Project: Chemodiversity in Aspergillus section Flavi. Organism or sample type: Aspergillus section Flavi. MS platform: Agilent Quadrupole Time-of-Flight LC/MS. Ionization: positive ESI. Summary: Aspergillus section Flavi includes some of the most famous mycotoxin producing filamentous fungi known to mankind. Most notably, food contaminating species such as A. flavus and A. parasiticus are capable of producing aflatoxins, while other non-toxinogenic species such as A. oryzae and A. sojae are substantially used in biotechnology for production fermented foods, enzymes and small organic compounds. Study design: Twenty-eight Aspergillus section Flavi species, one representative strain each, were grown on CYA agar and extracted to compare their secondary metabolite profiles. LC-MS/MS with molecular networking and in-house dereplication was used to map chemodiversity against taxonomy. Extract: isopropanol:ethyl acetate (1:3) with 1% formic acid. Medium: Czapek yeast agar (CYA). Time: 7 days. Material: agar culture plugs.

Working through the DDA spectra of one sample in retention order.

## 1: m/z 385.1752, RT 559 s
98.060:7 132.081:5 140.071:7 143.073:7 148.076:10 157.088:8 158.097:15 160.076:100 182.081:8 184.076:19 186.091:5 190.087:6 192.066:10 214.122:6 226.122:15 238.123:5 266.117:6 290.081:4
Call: C21H25N2O5+; most likely C21H24N2O5 as [M+H]+. No structure assigned. Confidence 0.95.

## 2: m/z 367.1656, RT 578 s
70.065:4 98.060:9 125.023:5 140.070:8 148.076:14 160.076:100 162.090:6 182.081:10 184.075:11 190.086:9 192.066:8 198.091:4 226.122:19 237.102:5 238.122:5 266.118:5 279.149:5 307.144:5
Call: C21H23N2O4+; most likely C21H22N2O4 as [M+H]+. No structure assigned. Confidence 0.95.
Candidates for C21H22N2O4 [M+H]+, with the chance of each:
- Speradine a, CC(=O)C1=C(O)C2C3C4C(=O)N(C)c5cccc(c54)CC3C(C)(C)N2C1=O, p=42%
- not listed, p=58%

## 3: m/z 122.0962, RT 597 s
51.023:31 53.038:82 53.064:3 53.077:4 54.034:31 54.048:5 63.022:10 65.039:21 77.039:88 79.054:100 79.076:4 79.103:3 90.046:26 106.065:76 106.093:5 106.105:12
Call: Composition C8H12N+; not identified further. Likely class: Pyridines and derivatives. Confidence 1.00.

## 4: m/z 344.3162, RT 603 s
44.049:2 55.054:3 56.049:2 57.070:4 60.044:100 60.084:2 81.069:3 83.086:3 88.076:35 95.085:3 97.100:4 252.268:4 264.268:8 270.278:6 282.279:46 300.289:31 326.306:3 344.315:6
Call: Composition C20H42NO3+; not identified further. Confidence 0.98.
Candidates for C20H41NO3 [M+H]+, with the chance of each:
- 4-(hydroxymethyl)-2-methyl-6-tetradecyl-1,3-oxazinan-5-ol, CCCCCCCCCCCCCCC1OC(C)NC(CO)C1O, p=39%
- not listed, p=61%

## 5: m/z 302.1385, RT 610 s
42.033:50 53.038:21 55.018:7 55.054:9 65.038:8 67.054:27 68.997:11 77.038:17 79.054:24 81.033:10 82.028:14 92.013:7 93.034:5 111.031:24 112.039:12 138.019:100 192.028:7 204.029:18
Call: C17H20NO4+; most likely C17H19NO4 as [M+H]+. No structure assigned. Confidence 0.94.
Candidates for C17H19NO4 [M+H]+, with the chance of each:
- C=C1NC(=O)c2c1oc(C=CC=CCCCCC)c(O)c2=O (in silico), p=15%
- not listed, p=85%

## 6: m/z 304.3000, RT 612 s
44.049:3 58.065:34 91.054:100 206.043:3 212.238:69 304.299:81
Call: Benzododecinium, CCCCCCCCCCCC[N+](C)(C)Cc1ccccc1 or a close isomer (C21H38N, [M]+). Likely class: Benzene and substituted derivatives. Confidence 0.96.
Candidates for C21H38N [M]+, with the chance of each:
- Benzododecinium, CCCCCCCCCCCC[N+](C)(C)Cc1ccccc1, p=96%
- not listed, p=4%

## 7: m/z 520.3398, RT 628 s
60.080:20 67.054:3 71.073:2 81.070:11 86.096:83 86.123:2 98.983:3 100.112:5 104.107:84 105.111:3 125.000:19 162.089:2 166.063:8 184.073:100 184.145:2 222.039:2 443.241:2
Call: LPC 18:2, C26H50NO7P, [M+H]+; lysophosphatidylcholine by its class-specific fragments. Double-bond position and branching are not determined.

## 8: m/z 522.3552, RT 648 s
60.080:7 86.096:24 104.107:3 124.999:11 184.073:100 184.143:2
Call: Level 3: LPC 18:1 | C26H52NO7P | [M+H]+. Double-bond position and branching are not determined.

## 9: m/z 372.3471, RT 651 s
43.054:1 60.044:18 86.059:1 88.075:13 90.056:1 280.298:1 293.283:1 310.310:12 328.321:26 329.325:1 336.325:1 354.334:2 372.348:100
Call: Tentative composition C22H46NO3+. Confidence 0.75.

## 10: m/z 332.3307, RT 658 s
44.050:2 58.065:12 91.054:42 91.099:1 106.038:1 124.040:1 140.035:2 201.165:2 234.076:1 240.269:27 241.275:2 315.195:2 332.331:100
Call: Benzyl-dimethyl-tetradecylammonium, CCCCCCCCCCCCCC[N+](C)(C)Cc1ccccc1 or a close isomer (C23H42N, [M]+). Likely class: Benzene and substituted derivatives. Confidence 0.96.
Candidates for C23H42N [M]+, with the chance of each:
- Benzyl-dimethyl-tetradecylammonium, CCCCCCCCCCCCCC[N+](C)(C)Cc1ccccc1, p=96%
- not listed, p=4%

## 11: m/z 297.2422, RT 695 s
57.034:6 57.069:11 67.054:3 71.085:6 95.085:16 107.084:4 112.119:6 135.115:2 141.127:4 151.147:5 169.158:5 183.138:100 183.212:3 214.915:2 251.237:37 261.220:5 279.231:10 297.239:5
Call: Composition C18H33O3+; not identified further. Confidence 0.99.

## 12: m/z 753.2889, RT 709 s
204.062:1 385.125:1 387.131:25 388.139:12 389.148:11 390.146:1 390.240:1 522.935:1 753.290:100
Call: The ion is best explained as C24H54N2O22P+.

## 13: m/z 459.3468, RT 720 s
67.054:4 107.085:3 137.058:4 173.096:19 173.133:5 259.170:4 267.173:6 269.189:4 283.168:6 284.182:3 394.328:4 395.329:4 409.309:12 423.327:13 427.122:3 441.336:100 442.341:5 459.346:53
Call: Composition C29H47O4+; not identified further. Confidence 0.99.

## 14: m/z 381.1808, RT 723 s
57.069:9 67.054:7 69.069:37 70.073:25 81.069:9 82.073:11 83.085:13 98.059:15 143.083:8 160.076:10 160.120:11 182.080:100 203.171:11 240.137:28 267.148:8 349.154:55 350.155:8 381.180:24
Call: Composition C22H25N2O4+; not identified further. Confidence 0.96.
Candidates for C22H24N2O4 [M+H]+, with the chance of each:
- CC=C1CN2CCC34C(=Nc5c(OC)cccc53)OC=C(C(=O)OC)C1CC24, p=12%
- COC(=O)C1=COC(C)C2CN3CC=c4c([nH]c5cc(OC)ccc45)=C3CC12, p=3%
- not listed, p=85%

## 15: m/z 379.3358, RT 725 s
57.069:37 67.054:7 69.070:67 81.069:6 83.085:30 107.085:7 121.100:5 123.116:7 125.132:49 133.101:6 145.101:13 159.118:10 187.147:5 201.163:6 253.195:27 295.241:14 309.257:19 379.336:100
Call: Composition C28H43+; not identified further. Confidence 1.00.
Candidates, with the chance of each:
- Ergosterol, CC(C)C(C)C=CC(C)C1CCC2C3=CC=C4CC(O)CCC4(C)C3CCC21C as [M+H-H2O]+, p=26%
- CC(C)C(C)C=CC(C)C1CCC2C3C(O)C=C4CC(O)CCC4(C)C3CCC12C as [M+H-2H2O]+, p=8%
- CC1=C(C=CC2=CCCC3(C)C2CCC3C(C)C=CC(C)C(C)C)CC(O)CC1 as [M+H-H2O]+, p=4%
- ergosta-7,22-diene-3beta,6beta-diol, CC(C)C(C)C=CC(C)C1CCC2C3=CC(O)C4CC(O)CCC4(C)C3CCC21C as [M+H-2H2O]+, p=3%
- not listed, p=59%

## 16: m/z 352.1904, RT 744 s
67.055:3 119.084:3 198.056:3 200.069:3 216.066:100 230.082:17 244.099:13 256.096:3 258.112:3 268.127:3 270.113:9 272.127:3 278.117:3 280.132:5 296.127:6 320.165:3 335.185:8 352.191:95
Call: Composition C22H26NO3+; not identified further. Confidence 0.99.

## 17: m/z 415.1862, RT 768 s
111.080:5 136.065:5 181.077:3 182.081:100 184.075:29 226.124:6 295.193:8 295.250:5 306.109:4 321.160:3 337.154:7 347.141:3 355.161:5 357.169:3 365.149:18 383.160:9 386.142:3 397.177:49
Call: C22H27N2O6+; most likely C22H26N2O6 as [M+H]+. No structure assigned. Confidence 0.97.

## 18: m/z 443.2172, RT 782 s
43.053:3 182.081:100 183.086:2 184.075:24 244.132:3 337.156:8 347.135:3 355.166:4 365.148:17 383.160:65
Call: Composition C24H31N2O6+; not identified further. Confidence 0.95.

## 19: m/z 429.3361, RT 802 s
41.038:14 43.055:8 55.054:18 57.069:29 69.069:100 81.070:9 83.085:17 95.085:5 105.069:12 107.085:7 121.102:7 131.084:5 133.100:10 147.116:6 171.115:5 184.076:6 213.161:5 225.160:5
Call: [M+H]+ of C28H44O3. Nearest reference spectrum Ergosterol peroxide, C12CCC(C(C)C=CC(C)C(C)C)C1(C)CCC1C23C=CC2(CC(O)CCC12C)OO3; the fit is partial, so an isomer is as likely.

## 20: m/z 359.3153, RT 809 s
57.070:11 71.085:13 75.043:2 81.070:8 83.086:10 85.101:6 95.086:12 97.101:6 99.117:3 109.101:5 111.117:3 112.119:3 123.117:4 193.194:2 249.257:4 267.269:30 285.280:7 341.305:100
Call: [M+H]+ of C21H42O4. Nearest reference: MG 18:0; the fit is partial. Class: monoacylglycerol.

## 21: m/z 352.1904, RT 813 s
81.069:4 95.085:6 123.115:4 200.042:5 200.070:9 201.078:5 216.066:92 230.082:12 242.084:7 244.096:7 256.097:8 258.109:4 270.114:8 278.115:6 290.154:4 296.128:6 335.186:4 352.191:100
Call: Composition C22H26NO3+; not identified further. Confidence 0.99.

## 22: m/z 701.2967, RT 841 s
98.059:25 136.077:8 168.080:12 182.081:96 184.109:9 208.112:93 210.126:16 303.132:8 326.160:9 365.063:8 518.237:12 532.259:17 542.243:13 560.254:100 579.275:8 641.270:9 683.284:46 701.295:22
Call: Formula C35H42F2N4O9 ([M+H]+), rings plus double bonds: 16. No structure assigned.

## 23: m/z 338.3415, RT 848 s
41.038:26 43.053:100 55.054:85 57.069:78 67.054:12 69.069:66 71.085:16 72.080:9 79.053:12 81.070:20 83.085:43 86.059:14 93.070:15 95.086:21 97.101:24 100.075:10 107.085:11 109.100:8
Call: Level 3: C22H43NO | [M+H]+ | FA 22:1 amide or isomer. Double-bond position and branching are not determined. Compound class: fatty acid amide.

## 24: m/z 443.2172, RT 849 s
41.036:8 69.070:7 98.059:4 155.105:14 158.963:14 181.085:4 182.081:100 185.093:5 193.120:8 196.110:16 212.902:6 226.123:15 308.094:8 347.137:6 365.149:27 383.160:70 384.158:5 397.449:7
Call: Composition C24H31N2O6+; not identified further. Confidence 0.95.

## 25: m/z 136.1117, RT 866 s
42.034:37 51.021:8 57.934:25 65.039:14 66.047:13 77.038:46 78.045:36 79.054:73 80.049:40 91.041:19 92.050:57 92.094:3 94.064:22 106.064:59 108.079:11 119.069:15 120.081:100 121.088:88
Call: Composition C9H14N+; not identified further. Confidence 1.00.

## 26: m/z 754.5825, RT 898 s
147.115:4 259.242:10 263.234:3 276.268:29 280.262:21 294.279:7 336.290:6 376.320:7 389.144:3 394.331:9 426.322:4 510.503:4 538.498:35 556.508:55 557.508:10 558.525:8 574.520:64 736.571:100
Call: [M+H]+ of HexCer 37:3;O3, C43H79NO9. Confidence 0.96.

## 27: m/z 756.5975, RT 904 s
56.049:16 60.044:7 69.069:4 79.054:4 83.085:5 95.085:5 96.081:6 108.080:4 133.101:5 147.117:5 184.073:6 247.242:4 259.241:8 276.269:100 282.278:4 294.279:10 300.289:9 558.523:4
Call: C43H82NO9+; most likely C43H81NO9 as [M+H]+. No structure assigned. Likely class: Sphingolipids. Confidence 0.96.

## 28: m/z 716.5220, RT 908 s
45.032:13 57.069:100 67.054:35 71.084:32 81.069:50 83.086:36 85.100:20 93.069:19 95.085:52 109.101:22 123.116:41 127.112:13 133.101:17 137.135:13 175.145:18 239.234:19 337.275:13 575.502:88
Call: Level 3: PE 34:2 | C39H74NO8P | [M+H]+.

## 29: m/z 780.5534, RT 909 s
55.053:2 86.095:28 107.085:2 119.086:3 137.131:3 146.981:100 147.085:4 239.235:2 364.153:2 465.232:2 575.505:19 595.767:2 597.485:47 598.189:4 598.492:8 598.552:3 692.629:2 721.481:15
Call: C42H80NNaO8P+; most likely C42H80NO8P as [M+Na]+. No structure assigned. Confidence 0.95.
